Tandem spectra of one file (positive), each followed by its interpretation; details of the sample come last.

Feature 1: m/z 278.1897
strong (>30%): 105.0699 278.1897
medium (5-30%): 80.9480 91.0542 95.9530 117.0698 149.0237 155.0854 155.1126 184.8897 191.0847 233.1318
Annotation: Ion formula C20H24N+; adduct and structure open. Likely class: Dibenzocycloheptenes. Confidence 1.00. RT = 8.9 min.
Peak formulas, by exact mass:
- 91.0542 C7H7+
- 105.0699 C8H9+
- 117.0698 C9H9+
- 155.0854 C12H11+
- 191.0847 C15H11+
- 233.1318 C18H17+
- 278.1897 C20H24N+ precursor

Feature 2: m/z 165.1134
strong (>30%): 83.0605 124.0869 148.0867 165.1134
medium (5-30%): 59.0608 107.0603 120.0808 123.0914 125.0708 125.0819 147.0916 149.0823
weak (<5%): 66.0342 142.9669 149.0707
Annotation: Ion formula C8H13N4+; adduct and structure open. Confidence 1.00. RT = 8.9 min.
Peak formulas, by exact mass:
- 59.0608 C2H7N2+
- 83.0605 C4H7N2+
- 107.0603 C6H7N2+
- 123.0914 C7H11N2+
- 124.0869 C6H10N3+
- 125.0819 C5H9N4+
- 148.0867 C8H10N3+
- 149.0823 C7H9N4+
- 165.1134 C8H13N4+ precursor

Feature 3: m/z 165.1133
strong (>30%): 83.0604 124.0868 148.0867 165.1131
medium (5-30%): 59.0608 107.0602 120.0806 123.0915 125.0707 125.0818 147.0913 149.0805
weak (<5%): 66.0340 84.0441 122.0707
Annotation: Ion formula C8H13N4+; adduct and structure open. Confidence 1.00. RT = 9.4 min.
Peak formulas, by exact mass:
- 59.0608 C2H7N2+
- 83.0604 C4H7N2+
- 107.0602 C6H7N2+
- 123.0915 C7H11N2+
- 124.0868 C6H10N3+
- 125.0818 C5H9N4+
- 148.0867 C8H10N3+
- 165.1131 C8H13N4+ precursor

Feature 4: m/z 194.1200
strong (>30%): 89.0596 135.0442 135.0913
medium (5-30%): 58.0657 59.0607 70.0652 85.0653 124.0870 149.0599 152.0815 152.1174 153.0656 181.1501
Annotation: Ion formula C11H16NO2+; adduct and structure open. Confidence 0.92. RT = 9.6 min.
Peak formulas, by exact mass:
- 58.0657 C3H8N+
- 70.0652 C4H8N+
- 85.0653 C5H9O+
- 135.0442 C8H7O2+
- 149.0599 C9H9O2+

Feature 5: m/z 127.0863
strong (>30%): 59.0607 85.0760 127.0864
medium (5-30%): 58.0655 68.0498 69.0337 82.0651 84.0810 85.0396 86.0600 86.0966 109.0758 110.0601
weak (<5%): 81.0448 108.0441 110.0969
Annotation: C6H11N2O+; most likely C6H10N2O as [M+H]+. No structure assigned. Confidence 0.90. RT = 9.7 min.
Peak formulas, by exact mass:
- 58.0655 C3H8N+
- 59.0607 C2H7N2+
- 68.0498 C4H6N+
- 69.0337 C4H5O+
- 81.0448 C4H5N2+
- 82.0651 C5H8N+
- 84.0810 C5H10N+
- 85.0396 C3H5N2O+
- 85.0760 C4H9N2+
- 86.0600 C4H8NO+
- 109.0758 C6H9N2+
- 110.0601 C6H8NO+
- 127.0864 C6H11N2O+ precursor
Structure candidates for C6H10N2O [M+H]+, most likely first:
- 2,4-dimethyl-4,5-dihydro-1H-pyrimidin-6-one, CC1=NC(C)CC(=O)N1: 0.42
- 2-methyl-1,4,5,6-tetrahydro-1,3-diazepin-7-one, CC1=NCCCC(=O)N1: 0.06
- something else: 0.52

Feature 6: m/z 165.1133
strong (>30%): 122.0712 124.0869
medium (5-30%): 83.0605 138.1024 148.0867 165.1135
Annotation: Ion formula C8H13N4+; adduct and structure open. Confidence 1.00. RT = 9.9 min.
Peak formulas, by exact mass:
- 83.0605 C4H7N2+
- 122.0712 C6H8N3+
- 124.0869 C6H10N3+
- 138.1024 C7H12N3+
- 148.0867 C8H10N3+
- 165.1135 C8H13N4+ precursor

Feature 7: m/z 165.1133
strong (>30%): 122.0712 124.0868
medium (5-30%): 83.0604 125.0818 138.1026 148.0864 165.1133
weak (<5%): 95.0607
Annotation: Ion formula C8H13N4+; adduct and structure open. Confidence 1.00. RT = 10.6 min.
Peak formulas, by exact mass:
- 83.0604 C4H7N2+
- 122.0712 C6H8N3+
- 124.0868 C6H10N3+
- 125.0818 C5H9N4+
- 138.1026 C7H12N3+
- 148.0864 C8H10N3+
- 165.1133 C8H13N4+ precursor

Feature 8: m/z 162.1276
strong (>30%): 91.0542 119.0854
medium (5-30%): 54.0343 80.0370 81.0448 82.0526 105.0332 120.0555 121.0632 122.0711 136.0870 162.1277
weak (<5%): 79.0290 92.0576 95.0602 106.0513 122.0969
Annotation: Ion formula C11H16N+; adduct and structure open. Confidence 0.96. RT = 10.6 min.
Peak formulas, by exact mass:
- 54.0343 C3H4N+
- 91.0542 C7H7+
- 119.0854 C9H11+
- 162.1277 C11H16N+ precursor
Structure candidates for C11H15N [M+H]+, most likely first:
- N-ethenyl-1-phenylpropan-2-amine, C=CNC(C)Cc1ccccc1: 0.21
- CC(Cc1ccccc1)N1CC1 (in silico): 0.09
- something else: 0.70

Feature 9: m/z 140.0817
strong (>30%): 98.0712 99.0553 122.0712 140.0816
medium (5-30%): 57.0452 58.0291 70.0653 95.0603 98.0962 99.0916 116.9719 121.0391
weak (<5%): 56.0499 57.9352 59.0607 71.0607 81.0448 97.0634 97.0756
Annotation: Ion formula C6H10N3O+; adduct and structure open. Confidence 0.99. RT = 10.6 min.
Peak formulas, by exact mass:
- 57.0452 C2H5N2+
- 58.0291 C2H4NO+
- 70.0653 C4H8N+
- 71.0607 C3H7N2+
- 81.0448 C4H5N2+
- 95.0603 C5H7N2+
- 97.0756 C5H9N2+
- 98.0712 C4H8N3+
- 99.0553 C4H7N2O+
- 122.0712 C6H8N3+
- 140.0816 C6H10N3O+ precursor

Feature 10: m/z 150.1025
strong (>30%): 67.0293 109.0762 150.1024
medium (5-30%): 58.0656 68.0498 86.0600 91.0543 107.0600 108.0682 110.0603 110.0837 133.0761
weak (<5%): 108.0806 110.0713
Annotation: Ion formula C8H12N3+; adduct and structure open. Confidence 1.00. RT = 10.9 min.
Peak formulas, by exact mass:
- 58.0656 C3H8N+
- 67.0293 C3H3N2+
- 68.0498 C4H6N+
- 91.0543 C7H7+
- 107.0600 C6H7N2+
- 108.0806 C7H10N+
- 109.0762 C6H9N2+
- 110.0713 C5H8N3+
- 133.0761 C8H9N2+
- 150.1024 C8H12N3+ precursor

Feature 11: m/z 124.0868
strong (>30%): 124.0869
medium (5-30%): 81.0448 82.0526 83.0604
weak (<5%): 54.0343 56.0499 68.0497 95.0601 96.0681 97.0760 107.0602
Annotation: Ion formula C6H10N3+; adduct and structure open. Confidence 1.00. RT = 11.0 min.
Peak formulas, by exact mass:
- 54.0343 C3H4N+
- 56.0499 C3H6N+
- 68.0497 C4H6N+
- 81.0448 C4H5N2+
- 83.0604 C4H7N2+
- 95.0601 C5H7N2+
- 97.0760 C5H9N2+
- 107.0602 C6H7N2+
- 124.0869 C6H10N3+ precursor

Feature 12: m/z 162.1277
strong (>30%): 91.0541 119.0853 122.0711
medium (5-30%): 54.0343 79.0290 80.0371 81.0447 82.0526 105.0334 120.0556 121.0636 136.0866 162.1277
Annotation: Ion formula C11H16N+; adduct and structure open. Confidence 0.96. RT = 11.1 min.
Peak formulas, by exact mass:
- 54.0343 C3H4N+
- 91.0541 C7H7+
- 119.0853 C9H11+
- 162.1277 C11H16N+ precursor
Structure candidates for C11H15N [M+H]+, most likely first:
- N-ethenyl-1-phenylpropan-2-amine, C=CNC(C)Cc1ccccc1: 0.21
- CC(Cc1ccccc1)N1CC1 (in silico): 0.09
- something else: 0.70

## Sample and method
MS platform: Q Exactive
Preparation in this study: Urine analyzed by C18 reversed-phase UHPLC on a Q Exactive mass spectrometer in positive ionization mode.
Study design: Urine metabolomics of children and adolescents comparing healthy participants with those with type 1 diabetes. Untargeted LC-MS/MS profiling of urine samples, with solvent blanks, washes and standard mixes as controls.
Sample metadata: run type: standard; method: C18 RP-UHPLC positive mode, Q Exactive; material: standard mix
Dataset: SEED Grants - - Urine
Accession: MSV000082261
